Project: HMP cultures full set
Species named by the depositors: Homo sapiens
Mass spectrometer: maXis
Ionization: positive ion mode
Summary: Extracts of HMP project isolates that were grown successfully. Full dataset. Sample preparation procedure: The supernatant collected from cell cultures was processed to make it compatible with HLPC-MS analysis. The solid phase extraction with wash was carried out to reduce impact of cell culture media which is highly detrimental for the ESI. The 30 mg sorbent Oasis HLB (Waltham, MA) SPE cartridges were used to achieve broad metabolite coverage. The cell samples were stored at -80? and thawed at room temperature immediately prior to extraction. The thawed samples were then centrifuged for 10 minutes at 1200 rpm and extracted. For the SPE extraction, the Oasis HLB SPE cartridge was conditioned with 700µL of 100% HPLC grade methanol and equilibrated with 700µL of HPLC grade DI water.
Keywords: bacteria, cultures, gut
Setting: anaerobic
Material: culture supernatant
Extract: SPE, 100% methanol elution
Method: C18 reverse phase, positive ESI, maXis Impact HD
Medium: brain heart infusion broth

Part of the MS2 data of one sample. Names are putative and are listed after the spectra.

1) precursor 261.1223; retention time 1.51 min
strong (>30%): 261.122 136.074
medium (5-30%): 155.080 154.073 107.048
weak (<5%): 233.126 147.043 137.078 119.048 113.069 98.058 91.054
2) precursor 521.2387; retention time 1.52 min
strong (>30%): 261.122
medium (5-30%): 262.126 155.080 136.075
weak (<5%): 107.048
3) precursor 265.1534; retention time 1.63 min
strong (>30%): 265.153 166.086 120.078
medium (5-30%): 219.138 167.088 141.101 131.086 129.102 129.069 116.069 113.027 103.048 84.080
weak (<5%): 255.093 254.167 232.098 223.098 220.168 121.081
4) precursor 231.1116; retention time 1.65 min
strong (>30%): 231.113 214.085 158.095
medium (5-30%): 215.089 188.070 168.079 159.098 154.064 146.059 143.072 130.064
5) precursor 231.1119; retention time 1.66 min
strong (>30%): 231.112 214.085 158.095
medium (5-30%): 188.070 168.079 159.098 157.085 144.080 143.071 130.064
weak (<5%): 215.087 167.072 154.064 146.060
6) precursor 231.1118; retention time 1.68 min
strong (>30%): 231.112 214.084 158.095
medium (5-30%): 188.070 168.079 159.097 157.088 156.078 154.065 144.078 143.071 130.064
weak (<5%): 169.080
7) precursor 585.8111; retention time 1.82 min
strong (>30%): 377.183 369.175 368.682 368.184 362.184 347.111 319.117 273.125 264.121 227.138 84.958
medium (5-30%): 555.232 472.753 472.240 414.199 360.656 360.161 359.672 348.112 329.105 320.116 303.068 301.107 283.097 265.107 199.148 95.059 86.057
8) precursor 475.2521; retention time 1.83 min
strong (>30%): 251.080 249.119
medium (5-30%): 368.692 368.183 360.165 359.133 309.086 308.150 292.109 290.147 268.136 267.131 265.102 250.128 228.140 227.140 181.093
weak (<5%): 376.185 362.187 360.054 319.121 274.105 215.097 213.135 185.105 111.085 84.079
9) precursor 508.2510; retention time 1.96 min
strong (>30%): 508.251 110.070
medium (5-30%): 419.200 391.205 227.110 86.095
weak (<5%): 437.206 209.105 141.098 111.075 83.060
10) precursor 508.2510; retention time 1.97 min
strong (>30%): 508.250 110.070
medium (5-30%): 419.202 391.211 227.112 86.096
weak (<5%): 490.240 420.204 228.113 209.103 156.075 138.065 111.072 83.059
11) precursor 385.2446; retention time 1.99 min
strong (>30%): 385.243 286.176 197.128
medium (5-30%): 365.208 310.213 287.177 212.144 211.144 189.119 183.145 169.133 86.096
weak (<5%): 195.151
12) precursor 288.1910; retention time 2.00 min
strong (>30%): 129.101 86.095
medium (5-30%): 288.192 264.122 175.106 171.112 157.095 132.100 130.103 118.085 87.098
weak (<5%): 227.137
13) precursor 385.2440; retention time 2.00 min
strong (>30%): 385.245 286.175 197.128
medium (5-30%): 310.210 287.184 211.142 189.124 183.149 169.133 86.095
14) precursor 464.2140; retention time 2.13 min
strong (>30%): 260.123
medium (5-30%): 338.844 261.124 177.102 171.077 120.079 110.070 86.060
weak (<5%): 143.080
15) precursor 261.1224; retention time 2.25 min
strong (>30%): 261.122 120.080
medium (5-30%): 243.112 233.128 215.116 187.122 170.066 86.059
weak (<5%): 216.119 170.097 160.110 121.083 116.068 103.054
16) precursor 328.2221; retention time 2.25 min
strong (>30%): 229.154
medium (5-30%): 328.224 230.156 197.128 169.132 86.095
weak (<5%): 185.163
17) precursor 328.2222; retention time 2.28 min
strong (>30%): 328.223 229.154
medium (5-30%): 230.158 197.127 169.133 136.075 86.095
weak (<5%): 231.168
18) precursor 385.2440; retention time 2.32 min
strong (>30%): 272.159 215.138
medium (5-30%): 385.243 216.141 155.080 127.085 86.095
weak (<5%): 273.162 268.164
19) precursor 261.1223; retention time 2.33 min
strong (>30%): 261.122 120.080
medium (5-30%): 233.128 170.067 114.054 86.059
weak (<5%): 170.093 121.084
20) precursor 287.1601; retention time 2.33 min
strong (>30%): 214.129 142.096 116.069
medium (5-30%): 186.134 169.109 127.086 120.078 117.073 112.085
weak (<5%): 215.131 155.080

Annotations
1 (261.1223): Level 3: C14H16N2O3 | [M+H]+ | cyclo(tyrosyl-prolyl) or isomer | O=C1C(Cc2ccc(O)cc2)N=C(O)C2CCCN12.
Annotated peaks: 91.054 = C7H7+; 107.048 = C7H7O+; 113.069 = C5H9N2O+; 119.048 = C8H7O+; 136.074 = C8H10NO+; 147.043 = C9H7O2+; 154.073 = C7H10N2O2+•; 155.080 = C7H11N2O2+; 233.126 = C13H17N2O2+ loss of CO; 261.122 = C14H17N2O3+ (precursor)
2 (521.2387): Ion formula C28H33N4O6+; adduct and structure open. Class: Carboxylic acids and derivatives.
Annotated peaks: 107.048 = C7H7O+; 136.075 = C8H10NO+; 155.080 = C7H11N2O2+; 261.122 = C14H17N2O3+
3 (265.1534): Ion C14H21N2O3+, likely [M+H]+ of C14H20N2O3; structure open. Class: Carboxylic acids and derivatives.
Possible structures for C14H20N2O3 [M+H]+ (probability): Valylphenylalanine, CC(C)C(N)C(=O)NC(Cc1ccccc1)C(=O)O: 30%; other: 70%
Annotated peaks: 84.080 = C5H10N+; 116.069 = C5H10NO2+; 129.069 = C10H9+; 129.102 = C6H13N2O+; 131.086 = C10H11+; 141.101 = C7H13N2O+; 166.086 = C9H12NO2+ loss of C5H9NO; 265.153 = C14H21N2O3+ (precursor)
4 (231.1116): Level 2: Tetrahydroharman-3-carboxylic acid | C13H14N2O2 | [M+H]+ | CC1NC(C(=O)O)Cc2c1[nH]c1ccccc21 Regioisomers cannot be ruled out by MS2.
Annotated peaks: 130.064 = C9H8N+ indolylmethyl (quinolinium); 143.072 = C10H9N+•; 146.059 = C9H8NO+ loss of C4H7NO; 154.064 = C11H8N+ loss of C2H7NO2; 158.095 = C11H12N+ loss of C2H3NO2; 168.079 = C12H10N+ loss of CH5NO2; 188.070 = C11H10NO2+ loss of C2H5N; 214.085 = C13H12NO2+ loss of NH3; 231.113 = C13H15N2O2+ (precursor)
5 (231.1119): [M+H]+, C13H14N2O2, CC1NC(C(=O)O)Cc2c1[nH]c1ccccc21, Tetrahydroharman-3-carboxylic acid [level 2]. Class: Alkaloids and derivatives > Harmala alkaloids.
Annotated peaks: 130.064 = C9H8N+ indolylmethyl (quinolinium); 144.080 = C10H10N+ loss of C3H5NO2; 146.060 = C9H8NO+ loss of C4H7NO; 154.064 = C11H8N+ loss of C2H7NO2; 158.095 = C11H12N+ loss of C2H3NO2; 168.079 = C12H10N+ loss of CH5NO2; 188.070 = C11H10NO2+ loss of C2H5N; 214.085 = C13H12NO2+ loss of NH3; 231.112 = C13H15N2O2+ (precursor)
6 (231.1118): Tetrahydroharman-3-carboxylic acid, C13H14N2O2, [M+H]+, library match (level 2). SMILES CC1NC(C(=O)O)Cc2c1[nH]c1ccccc21. Belongs to Alkaloids and derivatives > Harmala alkaloids.
Annotated peaks: 130.064 = C9H8N+ indolylmethyl (quinolinium); 154.065 = C11H8N+ loss of C2H7NO2; 158.095 = C11H12N+ loss of C2H3NO2; 168.079 = C12H10N+ loss of CH5NO2; 188.070 = C11H10NO2+ loss of C2H5N; 214.084 = C13H12NO2+ loss of NH3; 231.112 = C13H15N2O2+ (precursor)
7 (585.8111): Unknown.
8 (475.2521): Ion formula C22H36N4NaO6+; adduct and structure open.
Annotated peaks: 84.079 = C5H10N+; 185.105 = C10H14N2Na+; 215.097 = C4H15N4O6+; 227.140 = C14H20NaO+; 250.128 = C10H20NO6+; 308.150 = C16H22NO5+; 359.133 = C15H20N4NaO5+
9 (508.2510): Ion C22H34N7O7+, likely [M+H]+ of C22H33N7O7; structure open. Class: Polypeptides.
Possible structures for C22H33N7O7 [M+H]+ (probability): CCC(C)C(NC(=O)CNC(=O)C1CCC(=O)N1)C(=O)NC(Cc1cnc[nH]1)C(=O)NC(C)C(=O)O (in silico): 21%; other: 79%
Annotated peaks: 83.060 = C4H7N2+; 86.095 = C5H12N+; 110.070 = C5H8N3+; 419.200 = C19H27N6O5+ loss of C3H7NO2; 508.251 = C22H34N7O7+ (precursor)
10 (508.2510): Ion C22H34N7O7+, likely [M+H]+ of C22H33N7O7; structure open. Class: Polypeptides.
Possible structures for C22H33N7O7 [M+H]+ (probability): CCC(C)C(NC(=O)CNC(=O)C1CCC(=O)N1)C(=O)NC(Cc1cnc[nH]1)C(=O)NC(C)C(=O)O (in silico): 21%; other: 79%
Annotated peaks: 83.059 = C4H7N2+; 86.096 = C5H12N+; 110.070 = C5H8N3+; 138.065 = C6H8N3O+; 156.075 = C6H10N3O2+; 209.103 = C9H13N4O2+; 419.202 = C19H27N6O5+ loss of C3H7NO2; 490.240 = C22H32N7O6+ loss of H2O; 508.250 = C22H34N7O7+ (precursor)
11 (385.2446): Ion C18H33N4O5+, likely [M+H]+ of C18H32N4O5; structure open. Class: Polypeptides.
Possible structures for C18H32N4O5 [M+H]+ (probability): CC(C)CC(NC(=O)C1CCCN1C(=O)C(N)C(C)C)C(=O)NCC(=O)O (in silico): 15%; CCC(C)C(NC(=O)C1CCCN1C(=O)C(N)C(C)C)C(=O)NCC(=O)O (in silico): 4%; other: 81%
Annotated peaks: 86.096 = C5H12N+; 169.133 = C9H17N2O+; 197.128 = C10H17N2O2+; 211.144 = C11H19N2O2+; 212.144 = C15H18N+; 286.176 = C13H24N3O4+ loss of C5H9NO; 310.213 = C16H28N3O3+ loss of C2H5NO2; 385.243 = C18H33N4O5+ (precursor)
12 (288.1910): Ion C13H26N3O4+, likely [M+H]+ of C13H25N3O4; structure open.
Possible structures for C13H25N3O4 [M+H]+ (probability): Gly-Val-Leu, CC(C)CC(NC(=O)C(NC(=O)CN)C(C)C)C(=O)O: 10%; Gly-Leu-Val, CC(C)CC(NC(=O)CN)C(=O)NC(C(=O)O)C(C)C: 8%; Leu-Gly-Val, CC(C)CC(N)C(=O)NCC(=O)NC(C(=O)O)C(C)C: 7%; Gly-Ile-Val, CCC(C)C(NC(=O)CN)C(=O)NC(C(=O)O)C(C)C: 6%; Gly-Val-Ile, CCC(C)C(NC(=O)C(NC(=O)CN)C(C)C)C(=O)O: 5%; other: 64%
Annotated peaks: 86.095 = C5H12N+; 129.101 = C6H13N2O+; 171.112 = C8H15N2O2+; 175.106 = C7H15N2O3+; 227.137 = C11H19N2O3+ loss of C2H7NO; 288.192 = C13H26N3O4+ (precursor)
13 (385.2440): Ion C18H33N4O5+, likely [M+H]+ of C18H32N4O5; structure open. Class: Polypeptides.
Possible structures for C18H32N4O5 [M+H]+ (probability): CC(C)CC(NC(=O)C1CCCN1C(=O)C(N)C(C)C)C(=O)NCC(=O)O (in silico): 15%; CCC(C)C(NC(=O)C1CCCN1C(=O)C(N)C(C)C)C(=O)NCC(=O)O (in silico): 4%; other: 81%
Annotated peaks: 169.133 = C9H17N2O+; 183.149 = C10H19N2O+; 189.124 = C8H17N2O3+; 197.128 = C10H17N2O2+; 211.142 = C11H19N2O2+; 286.175 = C13H24N3O4+ loss of C5H9NO; 310.210 = C16H28N3O3+ loss of C2H5NO2; 385.245 = C18H33N4O5+ (precursor)
14 (464.2140): Ion C21H30N5O7+, likely [M+H]+ of C21H29N5O7; structure open. Class: Carboxylic acids and derivatives.
Possible structures for C21H29N5O7 [M+H]+ (probability): CC(NC(=O)CNC(=O)C1CC(O)CN1C(=O)C(Cc1ccccc1)NC(=O)CN)C(=O)O (in silico): 22%; other: 78%
Annotated peaks: 86.060 = C4H8NO+; 110.070 = C5H8N3+; 120.079 = C8H10N+; 143.080 = C6H11N2O2+; 171.077 = C7H11N2O3+; 177.102 = C10H13N2O+; 260.123 = C10H18N3O5+
15 (261.1224): C14H16N2O3, [M+H]+: cyclo(-L-Phe-D-6-Hyp) or an isomer (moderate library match). O=C1C(Cc2ccccc2)NC(=O)C2(O)CCCN12 Ambiguous: cyclo(Phe-4-Hyp) (O=C1NC(Cc2ccccc2)C(=O)N2CC(O)CC12) fits too. Class: Organic acids and derivatives / Carboxylic acids and derivatives.
Annotated peaks: 86.059 = C4H8NO+; 120.080 = C8H10N+; 170.097 = C12H12N+ loss of C2H5NO3; 187.122 = C12H15N2+ loss of C2H2O3; 215.116 = C13H15N2O+ loss of CH2O2; 233.128 = C13H17N2O2+ loss of CO; 243.112 = C14H15N2O2+ loss of H2O; 261.122 = C14H17N2O3+ (precursor)
16 (328.2221): Ion C16H30N3O4+, likely [M+H]+ of C16H29N3O4; structure open. Class: Carboxylic acids and derivatives.
Possible structures for C16H29N3O4 [M+H]+ (probability): Diprotin B, CC(C)CC(NC(=O)C1CCCN1C(=O)C(N)C(C)C)C(=O)O: 50%; CCC(C)C(NC(=O)C1CCCN1C(=O)C(N)C(C)C)C(=O)O: 31%; other: 19%
Annotated peaks: 86.095 = C5H12N+; 169.132 = C9H17N2O+; 185.163 = C10H21N2O+; 197.128 = C10H17N2O2+; 229.154 = C11H21N2O3+ loss of C5H9NO; 328.224 = C16H30N3O4+ (precursor)
17 (328.2222): Ion C16H30N3O4+, likely [M+H]+ of C16H29N3O4; structure open. Class: Carboxylic acids and derivatives.
Possible structures for C16H29N3O4 [M+H]+ (probability): Diprotin B, CC(C)CC(NC(=O)C1CCCN1C(=O)C(N)C(C)C)C(=O)O: 44%; CCC(C)C(NC(=O)C1CCCN1C(=O)C(N)C(C)C)C(=O)O: 30%; other: 26%
Annotated peaks: 86.095 = C5H12N+; 136.075 = C8H10NO+; 169.133 = C9H17N2O+; 197.127 = C10H17N2O2+; 229.154 = C11H21N2O3+ loss of C5H9NO; 231.168 = C11H23N2O3+ loss of C5H7NO; 328.223 = C16H30N3O4+ (precursor)
18 (385.2440): Ion C18H33N4O5+, likely [M+H]+ of C18H32N4O5; structure open. Class: Polypeptides.
Possible structures for C18H32N4O5 [M+H]+ (probability): CCC(C)C(N)C(=O)NCC(=O)N1CCCC1C(=O)NC(C(=O)O)C(C)C (in silico): 11%; CC(C)CC(N)C(=O)NCC(=O)N1CCCC1C(=O)NC(C(=O)O)C(C)C (in silico): 11%; other: 78%
Annotated peaks: 86.095 = C5H12N+; 127.085 = C6H11N2O+; 155.080 = C7H11N2O2+; 215.138 = C10H19N2O3+; 268.164 = C13H22N3O3+; 272.159 = C12H22N3O4+; 385.243 = C18H33N4O5+ (precursor)
19 (261.1223): Formula C14H16N2O3, ion [M+H]+. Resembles cyclo(Phe-4-Hyp) (O=C1NC(Cc2ccccc2)C(=O)N2CC(O)CC12) but not peak for peak; possibly an isomer. Class: Carboxylic acids and derivatives.
Annotated peaks: 114.054 = C5H8NO2+; 120.080 = C8H10N+; 170.067 = C7H10N2O3+•; 233.128 = C13H17N2O2+ loss of CO; 261.122 = C14H17N2O3+ (precursor)
20 (287.1601): No annotation.
